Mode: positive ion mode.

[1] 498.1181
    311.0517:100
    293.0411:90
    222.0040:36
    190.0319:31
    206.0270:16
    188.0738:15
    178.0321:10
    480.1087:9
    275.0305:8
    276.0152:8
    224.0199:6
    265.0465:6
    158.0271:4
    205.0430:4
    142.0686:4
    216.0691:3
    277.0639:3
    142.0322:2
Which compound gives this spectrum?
Ion C21H28N3O5S3+, likely [M+H]+ of C21H27N3O5S3; structure open. Likely class: Carboxylic acids and derivatives. Confidence 0.96.
Peaks: 158.0271 C6H8NO2S+; 178.0321 C9H8NOS+; 188.0738 C8H14NO2S+; 190.0319 C10H8NOS+; 205.0430 C10H9N2OS+; 206.0270 C10H8NO2S+; 222.0040 C10H8NOS2+; 224.0199 C10H10NOS2+; 265.0465 C12H13N2OS2+; 275.0305 C13H11N2OS2+; 276.0152 C13H10NO2S2+; 293.0411 C13H13N2O2S2+; 311.0517 C13H15N2O3S2+ loss of C8H13NO2S; 480.1087 C21H26N3O4S3+ loss of H2O

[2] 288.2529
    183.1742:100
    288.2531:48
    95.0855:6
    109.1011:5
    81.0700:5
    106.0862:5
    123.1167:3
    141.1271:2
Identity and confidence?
The ion is C16H34NO3+. Confidence 1.00.
Peaks: 81.0700 C6H9+; 95.0855 C7H11+ loss of C9H23NO3; 106.0862 C4H12NO2+ loss of C12H22O; 109.1011 C8H13+ loss of C8H21NO3; 183.1742 C12H23O+ loss of C4H11NO2; 288.2531 C16H34NO3+ precursor

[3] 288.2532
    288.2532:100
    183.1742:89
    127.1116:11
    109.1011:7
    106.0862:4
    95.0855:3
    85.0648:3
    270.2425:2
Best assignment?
The ion is C16H34NO3+. Confidence 1.00.
Peaks: 109.1011 C8H13+ loss of C8H21NO3; 127.1116 C8H15O+ loss of C8H19NO2; 183.1742 C12H23O+ loss of C4H11NO2; 288.2532 C16H34NO3+ precursor

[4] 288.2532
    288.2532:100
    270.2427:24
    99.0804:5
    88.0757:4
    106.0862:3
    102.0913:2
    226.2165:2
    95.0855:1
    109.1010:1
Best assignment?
The ion is C16H34NO3+. Confidence 1.00.
Peaks: 88.0757 C4H10NO+; 99.0804 C6H11O+ loss of C10H23NO2; 102.0913 C5H12NO+ loss of C11H22O2; 106.0862 C4H12NO2+ loss of C12H22O; 226.2165 C14H28NO+ loss of C2H6O2; 270.2427 C16H32NO2+ loss of H2O; 288.2532 C16H34NO3+ precursor

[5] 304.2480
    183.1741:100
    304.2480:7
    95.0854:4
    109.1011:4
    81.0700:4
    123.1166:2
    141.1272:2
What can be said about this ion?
Best ion formula, uncertain: C16H34NO4+. Confidence 0.79.
Peaks: 95.0854 C7H11+; 183.1741 C12H23O+ loss of C4H11NO3; 304.2480 C16H34NO4+ precursor

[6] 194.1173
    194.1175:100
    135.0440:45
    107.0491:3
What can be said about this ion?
The ion is C11H16NO2+. Confidence 0.99.
Peaks: 107.0491 C7H7O+ loss of C4H9NO; 135.0440 C8H7O2+ loss of C3H9N; 194.1175 C11H16NO2+ precursor

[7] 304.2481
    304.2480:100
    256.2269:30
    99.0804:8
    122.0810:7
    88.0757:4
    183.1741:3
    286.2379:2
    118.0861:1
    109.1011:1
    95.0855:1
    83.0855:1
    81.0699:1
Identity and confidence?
The ion is C16H34NO4+. Confidence 0.99.
Peaks: 88.0757 C4H10NO+; 99.0804 C6H11O+; 118.0861 C5H12NO2+ loss of C11H22O2; 122.0810 C4H12NO3+ loss of C12H22O; 183.1741 C12H23O+ loss of C4H11NO3; 256.2269 C15H30NO2+ loss of CH4O2; 286.2379 C16H32NO3+ loss of H2O; 304.2480 C16H34NO4+ precursor

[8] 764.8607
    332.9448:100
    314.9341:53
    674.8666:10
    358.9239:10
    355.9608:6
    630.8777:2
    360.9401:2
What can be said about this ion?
Unassigned.

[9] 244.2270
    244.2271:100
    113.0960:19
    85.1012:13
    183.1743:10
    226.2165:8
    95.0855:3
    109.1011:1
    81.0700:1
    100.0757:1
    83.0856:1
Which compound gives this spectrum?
Ion C14H30NO2+, likely [M+H]+ of C14H29NO2; structure open. Confidence 0.92.
Ranked candidates for C14H29NO2 [M+H]+: 12% CCCCCCC(=O)CCCCCNCCO (in silico); 88% none of these
Peaks: 81.0700 C6H9+ loss of C8H21NO2; 85.1012 C6H13+ loss of C8H17NO2; 95.0855 C7H11+ loss of C7H19NO2; 109.1011 C8H13+ loss of C6H17NO2; 113.0960 C7H13O+ loss of C7H17NO; 183.1743 C12H23O+ loss of C2H7NO; 226.2165 C14H28NO+ loss of H2O; 244.2271 C14H30NO2+ precursor

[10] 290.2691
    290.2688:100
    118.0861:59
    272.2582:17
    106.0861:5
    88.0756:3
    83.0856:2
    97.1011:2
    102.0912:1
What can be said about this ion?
Ion C16H36NO3+, likely [M+H]+ of C16H35NO3; structure open. Confidence 0.95.
Peaks: 88.0756 C4H10NO+; 106.0861 C4H12NO2+ loss of C12H24O; 118.0861 C5H12NO2+ loss of C11H24O; 272.2582 C16H34NO2+ loss of H2O; 290.2688 C16H36NO3+ precursor

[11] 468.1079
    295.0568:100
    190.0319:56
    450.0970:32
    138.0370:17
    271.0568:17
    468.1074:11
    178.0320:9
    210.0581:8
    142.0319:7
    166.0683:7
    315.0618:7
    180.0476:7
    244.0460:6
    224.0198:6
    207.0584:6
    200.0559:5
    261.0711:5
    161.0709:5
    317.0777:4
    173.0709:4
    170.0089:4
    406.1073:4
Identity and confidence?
Ion C20H26N3O4S3+, likely [M+H]+ of C20H25N3O4S3; structure open. Confidence 0.96.
Peaks: 138.0370 C7H8NS+; 142.0319 C6H8NOS+; 161.0709 C9H9N2O+; 166.0683 C9H12NS+; 170.0089 C7H8NS2+; 173.0709 C10H9N2O+; 178.0320 C9H8NOS+; 180.0476 C9H10NOS+; 190.0319 C10H8NOS+; 200.0559 C9H14NS2+; 207.0584 C10H11N2OS+; 210.0581 C10H12NO2S+; 224.0198 C10H10NOS2+; 244.0460 C10H14NO2S2+; 295.0568 C13H15N2O2S2+ loss of C7H11NO2S; 315.0618 C16H15N2OS2+ loss of C4H11NO3S; 317.0777 C16H17N2OS2+ loss of C4H9NO3S; 450.0970 C20H24N3O3S3+ loss of H2O; 468.1074 C20H26N3O4S3+ precursor

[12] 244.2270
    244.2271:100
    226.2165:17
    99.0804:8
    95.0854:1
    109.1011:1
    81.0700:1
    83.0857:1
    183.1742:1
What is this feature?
Ion C14H30NO2+, likely [M+H]+ of C14H29NO2; structure open. Confidence 0.88.
Peaks: 81.0700 C6H9+ loss of C8H21NO2; 83.0857 C6H11+ loss of C8H19NO2; 95.0854 C7H11+ loss of C7H19NO2; 99.0804 C6H11O+ loss of C8H19NO; 109.1011 C8H13+ loss of C6H17NO2; 226.2165 C14H28NO+ loss of H2O; 244.2271 C14H30NO2+ precursor

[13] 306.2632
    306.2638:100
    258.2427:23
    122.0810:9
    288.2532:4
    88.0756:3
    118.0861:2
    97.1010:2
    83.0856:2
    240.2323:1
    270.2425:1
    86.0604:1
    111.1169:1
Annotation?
Ion C16H36NO4+, likely [M+H]+ of C16H35NO4; structure open. Confidence 0.73.
Ranked candidates for C16H35NO4 [M+H]+: 34% 2-hydroxy-N,N-bis(2-hydroxyethyl)dodecan-1-amine oxide, CCCCCCCCCCC(O)C[N+]([O-])(CCO)CCO; 6% [O-][N+](CCO)(CCO)CCCCCCCCCCCCO (in silico); 60% none of these
Peaks: 83.0856 C6H11+; 88.0756 C4H10NO+; 97.1010 C7H13+; 118.0861 C5H12NO2+ loss of C11H24O2; 122.0810 C4H12NO3+ loss of C12H24O; 240.2323 C15H30NO+ loss of CH6O3; 258.2427 C15H32NO2+ loss of CH4O2; 288.2532 C16H34NO3+ loss of H2O; 306.2638 C16H36NO4+ precursor

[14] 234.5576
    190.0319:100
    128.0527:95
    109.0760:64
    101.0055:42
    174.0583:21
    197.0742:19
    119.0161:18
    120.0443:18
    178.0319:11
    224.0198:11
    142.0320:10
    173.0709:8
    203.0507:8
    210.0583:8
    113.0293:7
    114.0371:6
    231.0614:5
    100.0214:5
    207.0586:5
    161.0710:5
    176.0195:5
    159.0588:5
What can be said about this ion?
Not annotated.

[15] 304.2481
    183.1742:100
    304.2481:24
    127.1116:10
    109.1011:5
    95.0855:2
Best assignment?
Best ion formula, uncertain: C16H34NO4+. Confidence 0.79.
Peaks: 109.1011 C8H13+ loss of C8H21NO4; 127.1116 C8H15O+ loss of C8H19NO3; 183.1742 C12H23O+ loss of C4H11NO3; 304.2481 C16H34NO4+ precursor

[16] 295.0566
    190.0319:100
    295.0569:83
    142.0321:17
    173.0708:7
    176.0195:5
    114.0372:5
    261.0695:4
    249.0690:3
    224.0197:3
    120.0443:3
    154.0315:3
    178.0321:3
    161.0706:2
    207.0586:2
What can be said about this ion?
Ion C13H15N2O2S2+, likely [M+H]+ of C13H14N2O2S2; structure open. Confidence 0.95.
Ranked candidates for C13H14N2O2S2 [M+H]+: 20% O=CC1CSC(C2CSC(c3ccccc3O)=N2)N1 (in silico); 80% none of these
Peaks: 114.0372 C5H8NS+ loss of C8H7NO2S; 142.0321 C6H8NOS+ loss of C7H7NOS; 173.0708 C10H9N2O+ loss of C3H6OS2; 176.0195 C6H10NOS2+ loss of C7H5NO; 190.0319 C10H8NOS+ loss of C3H7NOS; 295.0569 C13H15N2O2S2+ precursor

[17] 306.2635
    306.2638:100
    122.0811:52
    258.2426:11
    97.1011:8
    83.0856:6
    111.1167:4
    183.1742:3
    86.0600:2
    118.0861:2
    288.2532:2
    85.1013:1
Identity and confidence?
Ion C16H36NO4+, likely [M+H]+ of C16H35NO4; structure open. Confidence 0.74.
Ranked candidates for C16H35NO4 [M+H]+: 34% 2-hydroxy-N,N-bis(2-hydroxyethyl)dodecan-1-amine oxide, CCCCCCCCCCC(O)C[N+]([O-])(CCO)CCO; 6% [O-][N+](CCO)(CCO)CCCCCCCCCCCCO (in silico); 60% none of these
Peaks: 83.0856 C6H11+; 86.0600 C4H8NO+; 97.1011 C7H13+; 111.1167 C8H15+ loss of C8H21NO4; 122.0811 C4H12NO3+ loss of C12H24O; 258.2426 C15H32NO2+ loss of CH4O2; 306.2638 C16H36NO4+ precursor

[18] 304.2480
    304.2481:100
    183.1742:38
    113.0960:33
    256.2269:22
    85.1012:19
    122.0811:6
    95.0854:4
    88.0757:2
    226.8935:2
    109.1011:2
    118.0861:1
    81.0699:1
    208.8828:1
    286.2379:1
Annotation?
Best ion formula, uncertain: C16H34NO4+. Confidence 0.67.
Peaks: 85.1012 C6H13+; 88.0757 C4H10NO+; 95.0854 C7H11+; 109.1011 C8H13+ loss of C8H21NO4; 113.0960 C7H13O+ loss of C9H21NO3; 122.0811 C4H12NO3+ loss of C12H22O; 183.1742 C12H23O+ loss of C4H11NO3; 256.2269 C15H30NO2+ loss of CH4O2; 304.2481 C16H34NO4+ precursor

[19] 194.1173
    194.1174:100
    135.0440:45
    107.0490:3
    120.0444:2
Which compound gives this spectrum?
The ion is C11H16NO2+. Confidence 0.99.
Peaks: 107.0490 C7H7O+ loss of C4H9NO; 120.0444 C7H6NO+ loss of C4H10O; 135.0440 C8H7O2+ loss of C3H9N; 194.1174 C11H16NO2+ precursor

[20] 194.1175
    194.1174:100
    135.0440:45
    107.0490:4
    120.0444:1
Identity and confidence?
The ion is C11H16NO2+. Confidence 0.99.
Peaks: 107.0490 C7H7O+ loss of C4H9NO; 135.0440 C8H7O2+ loss of C3H9N; 194.1174 C11H16NO2+ precursor

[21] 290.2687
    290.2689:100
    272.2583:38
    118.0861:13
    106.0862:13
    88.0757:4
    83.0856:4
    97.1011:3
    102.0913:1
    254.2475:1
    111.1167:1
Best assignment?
Ion C16H36NO3+, likely [M+H]+ of C16H35NO3; structure open. Likely class: Organonitrogen compounds. Confidence 0.97.
Peaks: 83.0856 C6H11+; 88.0757 C4H10NO+; 97.1011 C7H13+ loss of C9H23NO3; 106.0862 C4H12NO2+ loss of C12H24O; 118.0861 C5H12NO2+ loss of C11H24O; 272.2583 C16H34NO2+ loss of H2O; 290.2689 C16H36NO3+ precursor

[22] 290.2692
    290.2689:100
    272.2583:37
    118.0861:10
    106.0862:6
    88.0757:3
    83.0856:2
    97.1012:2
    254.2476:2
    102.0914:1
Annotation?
Ion C16H36NO3+, likely [M+H]+ of C16H35NO3; structure open. Likely class: Organonitrogen compounds. Confidence 0.97.
Peaks: 83.0856 C6H11+; 88.0757 C4H10NO+; 97.1012 C7H13+ loss of C9H23NO3; 106.0862 C4H12NO2+ loss of C12H24O; 118.0861 C5H12NO2+ loss of C11H24O; 254.2476 C16H32NO+ loss of 2 H2O; 272.2583 C16H34NO2+ loss of H2O; 290.2689 C16H36NO3+ precursor

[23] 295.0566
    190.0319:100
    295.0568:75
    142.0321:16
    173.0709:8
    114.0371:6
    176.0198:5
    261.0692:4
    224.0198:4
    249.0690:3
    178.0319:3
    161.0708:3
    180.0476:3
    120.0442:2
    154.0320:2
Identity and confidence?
The ion is C13H15N2O2S2+. Possibly formed in the source. Confidence 0.99.
Peaks: 114.0371 C5H8NS+ loss of C8H7NO2S; 142.0321 C6H8NOS+ loss of C7H7NOS; 173.0709 C10H9N2O+ loss of C3H6OS2; 176.0198 C6H10NOS2+ loss of C7H5NO; 190.0319 C10H8NOS+ loss of C3H7NOS; 295.0568 C13H15N2O2S2+ precursor

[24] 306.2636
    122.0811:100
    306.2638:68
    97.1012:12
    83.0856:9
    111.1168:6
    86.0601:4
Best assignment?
Best ion formula, uncertain: C16H36NO4+. Confidence 0.80.
Peaks: 83.0856 C6H11+; 86.0601 C4H8NO+; 97.1012 C7H13+; 111.1168 C8H15+ loss of C8H21NO4; 122.0811 C4H12NO3+ loss of C12H24O; 306.2638 C16H36NO4+ precursor

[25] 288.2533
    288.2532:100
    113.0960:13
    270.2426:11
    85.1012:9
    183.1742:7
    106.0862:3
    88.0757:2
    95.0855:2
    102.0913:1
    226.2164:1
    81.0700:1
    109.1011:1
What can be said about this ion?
The ion is C16H34NO3+. Confidence 1.00.
Peaks: 81.0700 C6H9+; 85.1012 C6H13+; 88.0757 C4H10NO+; 95.0855 C7H11+ loss of C9H23NO3; 102.0913 C5H12NO+ loss of C11H22O2; 106.0862 C4H12NO2+ loss of C12H22O; 109.1011 C8H13+ loss of C8H21NO3; 113.0960 C7H13O+ loss of C9H21NO2; 183.1742 C12H23O+ loss of C4H11NO2; 226.2164 C14H28NO+ loss of C2H6O2; 270.2426 C16H32NO2+ loss of H2O; 288.2532 C16H34NO3+ precursor
